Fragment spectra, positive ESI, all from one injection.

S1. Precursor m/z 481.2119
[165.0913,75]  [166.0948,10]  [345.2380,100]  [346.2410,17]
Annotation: Not annotated. It comes off at 6.0 min.

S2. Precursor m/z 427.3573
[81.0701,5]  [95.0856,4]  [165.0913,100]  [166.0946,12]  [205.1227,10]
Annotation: Ion formula C29H47O2+; adduct and structure open. Likely class: Prenol lipids. Estimated probability 1.00. It comes off at 6.0 min.
Peak assignments: m/z 81.0701 C6H9+; m/z 95.0856 C7H11+; m/z 165.0913 C10H13O2+; m/z 205.1227 C13H17O2+

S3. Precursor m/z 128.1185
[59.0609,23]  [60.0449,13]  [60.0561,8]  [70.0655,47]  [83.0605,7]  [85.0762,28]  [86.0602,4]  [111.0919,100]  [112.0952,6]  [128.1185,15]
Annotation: Ion formula C6H14N3+; adduct and structure open. Estimated probability 1.00. It comes off at 6.9 min.
Structure candidates for C6H13N3 [M+H]+, most likely first: 2-(2-methyl-4,5-dihydroimidazol-1-yl)ethanamine, CC1=NCCN1CCN: 0.10; something else: 0.90
Peak assignments: m/z 59.0609 C2H7N2+ loss of C4H7N; m/z 70.0655 C4H8N+ loss of C2H6N2; m/z 83.0605 C4H7N2+ loss of C2H7N; m/z 85.0762 C4H9N2+ loss of C2H5N; m/z 111.0919 C6H11N2+ loss of NH3; m/z 128.1185 C6H14N3+ precursor

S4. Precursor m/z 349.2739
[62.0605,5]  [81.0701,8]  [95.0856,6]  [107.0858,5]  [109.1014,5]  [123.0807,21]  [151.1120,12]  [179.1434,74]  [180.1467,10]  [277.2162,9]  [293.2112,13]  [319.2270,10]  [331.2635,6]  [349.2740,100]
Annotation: Ion formula C22H37O3+; adduct and structure open. Estimated probability 1.00. It comes off at 5.9 min.
Peak assignments: m/z 81.0701 C6H9+; m/z 95.0856 C7H11+; m/z 107.0858 C8H11+; m/z 109.1014 C8H13+; m/z 123.0807 C8H11O+; m/z 151.1120 C10H15O+; m/z 179.1434 C12H19O+; m/z 277.2162 C18H29O2+ loss of C4H8O; m/z 293.2112 C18H29O3+ loss of C4H8; m/z 319.2270 C20H31O3+ loss of C2H6; m/z 331.2635 C22H35O2+ loss of H2O; m/z 349.2740 C22H37O3+ precursor

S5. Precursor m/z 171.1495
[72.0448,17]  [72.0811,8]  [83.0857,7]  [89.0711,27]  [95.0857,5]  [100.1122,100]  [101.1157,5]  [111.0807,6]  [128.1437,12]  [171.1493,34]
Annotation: Ion C9H19N2O+, likely [M+H]+ of C9H18N2O; structure open. Estimated probability 0.92. It comes off at 6.4 min.
Structure candidates for C9H18N2O [M+H]+, most likely first: 3-amino-N-cyclohexylpropanamide, NCCC(=O)NC1CCCCC1: 0.04; 1-Cyclohexyl-3-ethylurea, CCNC(=O)NC1CCCCC1: 0.04; 2-amino-N-cyclohexylpropanamide, CC(N)C(=O)NC1CCCCC1: 0.03; something else: 0.89
Peak assignments: m/z 72.0448 C3H6NO+ loss of C6H13N; m/z 72.0811 C4H10N+ loss of C5H9NO; m/z 83.0857 C6H11+ loss of C3H8N2O; m/z 89.0711 C3H9N2O+ loss of C6H10; m/z 95.0857 C7H11+ loss of C2H8N2O; m/z 100.1122 C6H14N+ loss of C3H5NO; m/z 111.0807 C7H11O+ loss of C2H8N2; m/z 128.1437 C8H18N+ loss of HNCO; m/z 171.1493 C9H19N2O+ precursor

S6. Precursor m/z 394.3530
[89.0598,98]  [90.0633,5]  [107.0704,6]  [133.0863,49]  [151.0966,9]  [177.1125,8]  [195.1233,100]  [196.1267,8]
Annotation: Ion C21H48NO5+, likely [M+NH4]+ of C21H44O5; structure open. Likely class: Organooxygen compounds. Estimated probability 0.98. It comes off at 6.3 min.
Structure candidates for C21H44O5 [M+NH4]+, most likely first: 2-[2-[2-(2-tridecoxyethoxy)ethoxy]ethoxy]ethanol, CCCCCCCCCCCCCOCCOCCOCCOCCO: 0.13; 2-[2-[2-(2-tridecan-7-yloxyethoxy)ethoxy]ethoxy]ethanol, CCCCCCC(CCCCCC)OCCOCCOCCOCCO: 0.06; CCCCCCCCCCCC(C)OCCOCCOCCOCCO (in silico): 0.04; something else: 0.77
Peak assignments: m/z 107.0704 C4H11O3+; m/z 151.0966 C6H15O4+; m/z 195.1233 C8H19O5+

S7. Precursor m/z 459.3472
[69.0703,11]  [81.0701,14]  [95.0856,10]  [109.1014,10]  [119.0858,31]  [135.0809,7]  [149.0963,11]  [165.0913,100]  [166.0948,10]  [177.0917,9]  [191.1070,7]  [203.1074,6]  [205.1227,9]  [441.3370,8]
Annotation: Ion formula C29H47O4+; adduct and structure open. Estimated probability 1.00. It comes off at 6.6 min.
Peak assignments: m/z 69.0703 C5H9+; m/z 81.0701 C6H9+; m/z 95.0856 C7H11+; m/z 109.1014 C8H13+; m/z 119.0858 C9H11+; m/z 135.0809 C9H11O+; m/z 149.0963 C10H13O+; m/z 165.0913 C10H13O2+; m/z 177.0917 C11H13O2+; m/z 191.1070 C12H15O2+; m/z 203.1074 C13H15O2+; m/z 205.1227 C13H17O2+; m/z 441.3370 C29H45O3+ loss of H2O

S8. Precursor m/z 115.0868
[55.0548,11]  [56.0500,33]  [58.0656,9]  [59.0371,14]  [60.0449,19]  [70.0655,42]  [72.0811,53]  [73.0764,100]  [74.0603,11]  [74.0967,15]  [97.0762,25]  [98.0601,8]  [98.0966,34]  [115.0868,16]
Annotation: Ion C5H11N2O+, likely [M+H]+ of C5H10N2O; structure open. Estimated probability 0.89. It comes off at 7.1 min.
Peak assignments: m/z 55.0548 C4H7+ loss of CH4N2O; m/z 56.0500 C3H6N+ loss of C2H5NO; m/z 58.0656 C3H8N+ loss of C2H3NO; m/z 60.0449 C2H6NO+ loss of C3H5N; m/z 70.0655 C4H8N+ loss of CH3NO; m/z 72.0811 C4H10N+ loss of HNCO; m/z 73.0764 C3H9N2+ loss of C2H2O; m/z 74.0603 C3H8NO+ loss of C2H3N; m/z 97.0762 C5H9N2+ loss of H2O; m/z 98.0601 C5H8NO+ loss of NH3; m/z 115.0868 C5H11N2O+ precursor

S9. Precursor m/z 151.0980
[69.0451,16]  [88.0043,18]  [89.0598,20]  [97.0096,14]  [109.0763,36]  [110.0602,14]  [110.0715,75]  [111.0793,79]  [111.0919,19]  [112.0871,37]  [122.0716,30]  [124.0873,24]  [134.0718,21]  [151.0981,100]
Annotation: Ion formula C7H11N4+; adduct and structure open. Estimated probability 0.99. It comes off at 7.0 min.
Peak assignments: m/z 69.0451 C3H5N2+ loss of C4H6N2; m/z 109.0763 C6H9N2+ loss of CH2N2; m/z 110.0715 C5H8N3+ loss of C2H3N; m/z 111.0919 C6H11N2+ loss of CN2; m/z 112.0871 C5H10N3+ loss of C2HN; m/z 122.0716 C6H8N3+ loss of CH3N; m/z 124.0873 C6H10N3+ loss of HCN; m/z 134.0718 C7H8N3+ loss of NH3; m/z 151.0981 C7H11N4+ precursor

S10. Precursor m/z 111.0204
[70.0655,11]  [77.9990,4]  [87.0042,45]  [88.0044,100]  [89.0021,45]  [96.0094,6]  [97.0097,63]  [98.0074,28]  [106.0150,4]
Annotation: No confident match or formula. It comes off at 6.1 min.

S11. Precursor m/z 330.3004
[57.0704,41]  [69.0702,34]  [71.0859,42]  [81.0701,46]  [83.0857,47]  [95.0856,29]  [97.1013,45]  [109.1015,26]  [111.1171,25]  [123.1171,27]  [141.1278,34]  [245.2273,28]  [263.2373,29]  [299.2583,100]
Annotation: Ion formula C19H40NO3+; adduct and structure open. Estimated probability 1.00. It comes off at 6.9 min.
Peak assignments: m/z 57.0704 C4H9+; m/z 69.0702 C5H9+; m/z 71.0859 C5H11+; m/z 81.0701 C6H9+; m/z 83.0857 C6H11+; m/z 95.0856 C7H11+; m/z 97.1013 C7H13+; m/z 109.1015 C8H13+; m/z 111.1171 C8H15+; m/z 123.1171 C9H15+; m/z 141.1278 C9H17O+; m/z 245.2273 C18H29+ loss of CH11NO3; m/z 263.2373 C18H31O+ loss of CH9NO2; m/z 299.2583 C18H35O3+ loss of CH5N

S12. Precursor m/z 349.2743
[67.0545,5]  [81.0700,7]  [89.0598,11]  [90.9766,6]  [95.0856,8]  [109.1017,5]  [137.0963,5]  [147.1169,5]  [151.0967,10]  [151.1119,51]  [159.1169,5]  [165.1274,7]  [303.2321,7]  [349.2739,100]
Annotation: Ion formula C22H37O3+; adduct and structure open. Estimated probability 0.95. It comes off at 7.2 min.
Peak assignments: m/z 67.0545 C5H7+; m/z 81.0700 C6H9+; m/z 95.0856 C7H11+; m/z 109.1017 C8H13+; m/z 137.0963 C9H13O+; m/z 147.1169 C11H15+; m/z 151.1119 C10H15O+; m/z 159.1169 C12H15+; m/z 165.1274 C11H17O+; m/z 303.2321 C20H31O2+ loss of C2H6O; m/z 349.2739 C22H37O3+ precursor

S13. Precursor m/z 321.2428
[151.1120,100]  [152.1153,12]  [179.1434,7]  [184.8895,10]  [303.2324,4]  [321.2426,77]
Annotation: Ion formula C20H33O3+; adduct and structure open. Estimated probability 0.99. It comes off at 6.2 min.
Peak assignments: m/z 151.1120 C10H15O+; m/z 179.1434 C12H19O+; m/z 303.2324 C20H31O2+ loss of H2O; m/z 321.2426 C20H33O3+ precursor

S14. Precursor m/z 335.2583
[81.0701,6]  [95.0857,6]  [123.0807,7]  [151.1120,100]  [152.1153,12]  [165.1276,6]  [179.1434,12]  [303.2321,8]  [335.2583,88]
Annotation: Ion formula C21H35O3+; adduct and structure open. Estimated probability 0.94. It comes off at 6.2 min.
Peak assignments: m/z 81.0701 C6H9+; m/z 95.0857 C7H11+; m/z 123.0807 C8H11O+; m/z 151.1120 C10H15O+; m/z 165.1276 C11H17O+; m/z 179.1434 C12H19O+; m/z 303.2321 C20H31O2+ loss of CH4O; m/z 335.2583 C21H35O3+ precursor

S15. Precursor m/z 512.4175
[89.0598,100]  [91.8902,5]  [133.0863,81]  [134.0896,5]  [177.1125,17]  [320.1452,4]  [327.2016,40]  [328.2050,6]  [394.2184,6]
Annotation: Ion C26H58NO8+, likely [M+NH4]+ of C26H54O8; structure open. Likely class: Organooxygen compounds. Estimated probability 0.94. It comes off at 6.0 min.
Structure candidates for C26H54O8 [M+NH4]+, most likely first: Dodecylheptaglycol, CCCCCCCCCCCCOCCOCCOCCOCCOCCOCCOCCO: 0.30; CCCCCCCCCCC(C)OCCOCCOCCOCCOCCOCCOCCO (in silico): 0.05; something else: 0.65
Peak assignments: m/z 89.0598 C4H9O2+; m/z 133.0863 C6H13O3+; m/z 177.1125 C8H17O4+; m/z 327.2016 C14H31O8+

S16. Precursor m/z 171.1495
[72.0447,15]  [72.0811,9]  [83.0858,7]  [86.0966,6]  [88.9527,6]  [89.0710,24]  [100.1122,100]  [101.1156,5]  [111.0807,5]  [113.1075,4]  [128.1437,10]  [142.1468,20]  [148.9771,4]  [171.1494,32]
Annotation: Ion C9H19N2O+, likely [M+H]+ of C9H18N2O; structure open. Estimated probability 0.92. It comes off at 5.8 min.
Structure candidates for C9H18N2O [M+H]+, most likely first: 3-amino-N-cyclohexylpropanamide, NCCC(=O)NC1CCCCC1: 0.04; 1-Cyclohexyl-3-ethylurea, CCNC(=O)NC1CCCCC1: 0.04; 2-amino-N-cyclohexylpropanamide, CC(N)C(=O)NC1CCCCC1: 0.03; something else: 0.89
Peak assignments: m/z 72.0447 C3H6NO+ loss of C6H13N; m/z 72.0811 C4H10N+ loss of C5H9NO; m/z 83.0858 C6H11+ loss of C3H8N2O; m/z 86.0966 C5H12N+ loss of C4H7NO; m/z 89.0710 C3H9N2O+ loss of C6H10; m/z 100.1122 C6H14N+ loss of C3H5NO; m/z 111.0807 C7H11O+ loss of C2H8N2; m/z 113.1075 C6H13N2+ loss of C3H6O; m/z 128.1437 C8H18N+ loss of HNCO; m/z 171.1494 C9H19N2O+ precursor

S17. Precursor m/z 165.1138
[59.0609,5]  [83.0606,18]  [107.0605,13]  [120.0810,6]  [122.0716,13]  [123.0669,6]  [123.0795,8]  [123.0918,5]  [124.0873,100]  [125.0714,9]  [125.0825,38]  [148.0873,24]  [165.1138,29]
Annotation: Ion formula C8H13N4+; adduct and structure open. Estimated probability 1.00. It comes off at 7.1 min.
Peak assignments: m/z 59.0609 C2H7N2+; m/z 83.0606 C4H7N2+ loss of C4H6N2; m/z 107.0605 C6H7N2+ loss of C2H6N2; m/z 122.0716 C6H8N3+ loss of C2H5N; m/z 123.0669 C5H7N4+ loss of C3H6; m/z 123.0918 C7H11N2+ loss of CH2N2; m/z 124.0873 C6H10N3+ loss of C2H3N; m/z 125.0825 C5H9N4+ loss of C3H4; m/z 148.0873 C8H10N3+ loss of NH3; m/z 165.1138 C8H13N4+ precursor

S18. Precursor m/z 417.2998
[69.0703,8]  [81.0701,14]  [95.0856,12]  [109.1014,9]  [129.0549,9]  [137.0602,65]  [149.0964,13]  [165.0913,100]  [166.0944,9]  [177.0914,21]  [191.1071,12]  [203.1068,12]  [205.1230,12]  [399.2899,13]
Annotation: Tentative composition C26H41O4+. Estimated probability 0.76. It comes off at 5.9 min.
Peak assignments: m/z 69.0703 C5H9+; m/z 81.0701 C6H9+; m/z 95.0856 C7H11+; m/z 109.1014 C8H13+; m/z 129.0549 C6H9O3+; m/z 137.0602 C8H9O2+; m/z 149.0964 C10H13O+; m/z 165.0913 C10H13O2+; m/z 177.0914 C11H13O2+; m/z 191.1071 C12H15O2+; m/z 203.1068 C13H15O2+; m/z 205.1230 C13H17O2+; m/z 399.2899 C26H39O3+ loss of H2O

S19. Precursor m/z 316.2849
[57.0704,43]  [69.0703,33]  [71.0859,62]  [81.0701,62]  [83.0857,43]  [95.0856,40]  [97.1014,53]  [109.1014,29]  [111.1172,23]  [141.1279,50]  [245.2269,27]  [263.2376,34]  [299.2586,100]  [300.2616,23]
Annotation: Ion formula C18H38NO3+; adduct and structure open. Estimated probability 1.00. It comes off at 6.1 min.
Peak assignments: m/z 57.0704 C4H9+; m/z 69.0703 C5H9+; m/z 71.0859 C5H11+; m/z 81.0701 C6H9+; m/z 83.0857 C6H11+; m/z 95.0856 C7H11+; m/z 97.1014 C7H13+; m/z 109.1014 C8H13+; m/z 111.1172 C8H15+; m/z 141.1279 C9H17O+; m/z 245.2269 C18H29+ loss of H9NO3; m/z 263.2376 C18H31O+ loss of 2 H2O + NH3; m/z 299.2586 C18H35O3+ loss of NH3

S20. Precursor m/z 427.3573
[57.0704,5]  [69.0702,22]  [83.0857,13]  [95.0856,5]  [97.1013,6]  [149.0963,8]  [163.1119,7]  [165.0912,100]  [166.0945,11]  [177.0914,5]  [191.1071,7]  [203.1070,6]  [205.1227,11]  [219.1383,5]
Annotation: Ion formula C29H47O2+; adduct and structure open. Estimated probability 0.99. It comes off at 6.8 min.
Peak assignments: m/z 57.0704 C4H9+; m/z 69.0702 C5H9+; m/z 83.0857 C6H11+; m/z 95.0856 C7H11+; m/z 97.1013 C7H13+; m/z 149.0963 C10H13O+; m/z 163.1119 C11H15O+; m/z 165.0912 C10H13O2+; m/z 177.0914 C11H13O2+; m/z 191.1071 C12H15O2+; m/z 203.1070 C13H15O2+; m/z 205.1227 C13H17O2+; m/z 219.1383 C14H19O2+

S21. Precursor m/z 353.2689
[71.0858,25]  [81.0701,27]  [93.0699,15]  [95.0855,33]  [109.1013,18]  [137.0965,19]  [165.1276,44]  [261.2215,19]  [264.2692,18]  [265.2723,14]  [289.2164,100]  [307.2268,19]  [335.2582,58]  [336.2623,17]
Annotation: Ion formula C21H37O4+; adduct and structure open. Estimated probability 0.99. It comes off at 6.3 min.
Peak assignments: m/z 71.0858 C5H11+; m/z 81.0701 C6H9+; m/z 93.0699 C7H9+; m/z 95.0855 C7H11+; m/z 109.1013 C8H13+; m/z 137.0965 C9H13O+; m/z 165.1276 C11H17O+; m/z 261.2215 C18H29O+ loss of C3H8O3; m/z 289.2164 C19H29O2+ loss of C2H8O2; m/z 307.2268 C19H31O3+ loss of C2H6O; m/z 335.2582 C21H35O3+ loss of H2O

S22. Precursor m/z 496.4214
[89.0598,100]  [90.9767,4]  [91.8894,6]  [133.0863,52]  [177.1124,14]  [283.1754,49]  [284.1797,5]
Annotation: Ion C26H58NO7+, likely [M+NH4]+ of C26H54O7; structure open. Likely class: Organooxygen compounds. Estimated probability 0.91. It comes off at 6.6 min.
Structure candidates for C26H54O7 [M+NH4]+, most likely first: 3,6,9,12,15,18-Hexaoxadotriacontan-1-ol, CCCCCCCCCCCCCCOCCOCCOCCOCCOCCOCCO: 0.30; CCCCCCCCCCCCC(C)OCCOCCOCCOCCOCCOCCO (in silico): 0.07; something else: 0.63
Peak assignments: m/z 283.1754 C12H27O7+

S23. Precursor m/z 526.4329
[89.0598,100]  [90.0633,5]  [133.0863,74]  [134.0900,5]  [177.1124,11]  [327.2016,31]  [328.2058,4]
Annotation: Ion C27H60NO8+, likely [M+NH4]+ of C27H56O8; structure open. Likely class: Organooxygen compounds. Estimated probability 0.98. It comes off at 6.2 min.
Structure candidates for C27H56O8 [M+NH4]+, most likely first: CCCCCCCCCCCCCOCCOCCOCCOCCOCCOCCOCCO: 0.19; CCCCCCCCCCCC(C)OCCOCCOCCOCCOCCOCCOCCO (in silico): 0.10; something else: 0.71
Peak assignments: m/z 327.2016 C14H31O8+

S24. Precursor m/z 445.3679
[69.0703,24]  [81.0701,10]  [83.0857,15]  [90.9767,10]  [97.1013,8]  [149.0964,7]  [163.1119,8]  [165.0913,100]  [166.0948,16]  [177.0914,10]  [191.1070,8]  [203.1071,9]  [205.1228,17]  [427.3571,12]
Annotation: Ion formula C29H49O3+; adduct and structure open. Likely class: Prenol lipids. Estimated probability 1.00. It comes off at 6.8 min.
Peak assignments: m/z 69.0703 C5H9+; m/z 81.0701 C6H9+; m/z 83.0857 C6H11+; m/z 97.1013 C7H13+; m/z 149.0964 C10H13O+; m/z 163.1119 C11H15O+; m/z 165.0913 C10H13O2+; m/z 177.0914 C11H13O2+; m/z 191.1070 C12H15O2+; m/z 203.1071 C13H15O2+; m/z 205.1228 C13H17O2+; m/z 427.3571 C29H47O2+ loss of H2O

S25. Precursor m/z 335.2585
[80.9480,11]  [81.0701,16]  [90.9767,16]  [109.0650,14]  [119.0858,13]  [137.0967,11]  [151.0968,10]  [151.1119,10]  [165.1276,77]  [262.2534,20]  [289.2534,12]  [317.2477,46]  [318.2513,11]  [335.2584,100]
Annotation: Ion formula C21H35O3+; adduct and structure open. Estimated probability 0.99. It comes off at 5.7 min.
Peak assignments: m/z 81.0701 C6H9+; m/z 109.0650 C7H9O+; m/z 119.0858 C9H11+; m/z 137.0967 C9H13O+; m/z 151.1119 C10H15O+; m/z 165.1276 C11H17O+; m/z 289.2534 C20H33O+ loss of CH2O2; m/z 317.2477 C21H33O2+ loss of H2O; m/z 335.2584 C21H35O3+ precursor

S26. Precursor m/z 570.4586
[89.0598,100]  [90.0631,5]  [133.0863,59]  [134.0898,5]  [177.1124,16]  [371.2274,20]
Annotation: Ion C29H64NO9+, likely [M+NH4]+ of C29H60O9; structure open. Likely class: Organooxygen compounds. Estimated probability 0.96. It comes off at 6.2 min.
Structure candidates for C29H60O9 [M+NH4]+, most likely first: CCCCCCCCCCCC(C)OCCOCCOCCOCCOCCOCCOCCOCCO: 0.26; CCCCCCCCCCCCCOCCOCCOCCOCCOCCOCCOCCOCCO: 0.14; CCCCCCCCCCC(CC)OCCOCCOCCOCCOCCOCCOCCOCCO (in silico): 0.04; CCCCCCC(CCCCCC)OCCOCCOCCOCCOCCOCCOCCOCCO (in silico): 0.03; something else: 0.53
Peak assignments: m/z 89.0598 C4H9O2+; m/z 133.0863 C6H13O3+; m/z 177.1124 C8H17O4+; m/z 371.2274 C16H35O9+

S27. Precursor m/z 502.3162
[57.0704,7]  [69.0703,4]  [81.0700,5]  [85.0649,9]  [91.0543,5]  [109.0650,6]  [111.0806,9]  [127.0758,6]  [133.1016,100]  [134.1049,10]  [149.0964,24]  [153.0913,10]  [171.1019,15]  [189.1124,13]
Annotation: Level 3: C29H40O6 | [M+NH4]+ | CCCc1ccc(C2OC(C(O)CO)C3OC(c4ccc(CCC)cc4)OC(CCC)C3O2)cc1 or isomer. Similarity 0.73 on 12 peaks. It comes off at 6.3 min.
Peak assignments: m/z 85.0649 C5H9O+; m/z 91.0543 C7H7+; m/z 109.0650 C7H9O+; m/z 133.1016 C10H13+; m/z 149.0964 C10H13O+; m/z 153.0913 C9H13O2+; m/z 171.1019 C9H15O3+; m/z 189.1124 C9H17O4+

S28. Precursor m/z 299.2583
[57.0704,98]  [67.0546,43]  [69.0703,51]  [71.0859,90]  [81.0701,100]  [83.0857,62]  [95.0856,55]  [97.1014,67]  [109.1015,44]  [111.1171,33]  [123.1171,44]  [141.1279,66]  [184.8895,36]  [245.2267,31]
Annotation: Ion formula C18H35O3+; adduct and structure open. Likely class: Fatty Acyls. Estimated probability 1.00. It comes off at 6.1 min.
Peak assignments: m/z 57.0704 C4H9+; m/z 67.0546 C5H7+; m/z 69.0703 C5H9+; m/z 71.0859 C5H11+; m/z 81.0701 C6H9+; m/z 83.0857 C6H11+; m/z 95.0856 C7H11+; m/z 97.1014 C7H13+; m/z 109.1015 C8H13+; m/z 111.1171 C8H15+; m/z 123.1171 C9H15+; m/z 141.1279 C9H17O+; m/z 245.2267 C18H29+ loss of 3 H2O

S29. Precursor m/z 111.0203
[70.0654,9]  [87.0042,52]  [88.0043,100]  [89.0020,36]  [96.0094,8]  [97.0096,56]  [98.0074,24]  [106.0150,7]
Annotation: Unassigned. It comes off at 5.9 min.

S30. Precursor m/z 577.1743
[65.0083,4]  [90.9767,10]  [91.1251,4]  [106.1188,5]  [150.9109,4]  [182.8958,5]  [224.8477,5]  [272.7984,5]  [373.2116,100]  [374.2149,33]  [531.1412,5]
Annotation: Unassigned. It comes off at 6.5 min.

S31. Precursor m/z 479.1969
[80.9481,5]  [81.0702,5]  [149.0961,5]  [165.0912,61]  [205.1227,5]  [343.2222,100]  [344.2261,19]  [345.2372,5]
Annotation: No annotation. It comes off at 6.1 min.

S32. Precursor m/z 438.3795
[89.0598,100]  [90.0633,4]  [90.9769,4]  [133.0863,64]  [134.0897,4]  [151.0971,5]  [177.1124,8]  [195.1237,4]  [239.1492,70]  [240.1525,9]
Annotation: Ion C23H52NO6+, likely [M+NH4]+ of C23H48O6; structure open. Likely class: Organooxygen compounds. Estimated probability 0.90. It comes off at 6.2 min.
Structure candidates for C23H48O6 [M+NH4]+, most likely first: 2-[2-[2-[2-(2-tridecoxyethoxy)ethoxy]ethoxy]ethoxy]ethanol, CCCCCCCCCCCCCOCCOCCOCCOCCOCCO: 0.13; CCCCCCCCCCCC(C)OCCOCCOCCOCCOCCO (in silico): 0.08; CCCCCCCC(CCCCC)OCCOCCOCCOCCOCCO: 0.03; something else: 0.76
Peak assignments: m/z 151.0971 C6H15O4+; m/z 195.1237 C8H19O5+; m/z 239.1492 C10H23O6+

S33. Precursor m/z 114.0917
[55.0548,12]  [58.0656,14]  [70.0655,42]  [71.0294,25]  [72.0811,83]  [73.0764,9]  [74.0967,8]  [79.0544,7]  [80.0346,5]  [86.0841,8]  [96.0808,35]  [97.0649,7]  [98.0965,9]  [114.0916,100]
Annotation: Ion formula C6H12NO+; adduct and structure open. Estimated probability 1.00. It comes off at 6.2 min.
Peak assignments: m/z 55.0548 C4H7+ loss of C2H5NO; m/z 58.0656 C3H8N+ loss of C3H4O; m/z 70.0655 C4H8N+ loss of C2H4O; m/z 72.0811 C4H10N+ loss of C2H2O; m/z 79.0544 C6H7+ loss of H2O + NH3; m/z 96.0808 C6H10N+ loss of H2O; m/z 97.0649 C6H9O+ loss of NH3; m/z 114.0916 C6H12NO+ precursor

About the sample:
Source: Homo sapiens
Mass spectrometer: Q Exactive
Preparation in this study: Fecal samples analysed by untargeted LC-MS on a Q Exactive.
Material: feces
Clinical group: inflammatory bowel disease
Dataset: IBD Stool Samples Metabolomics
Tags: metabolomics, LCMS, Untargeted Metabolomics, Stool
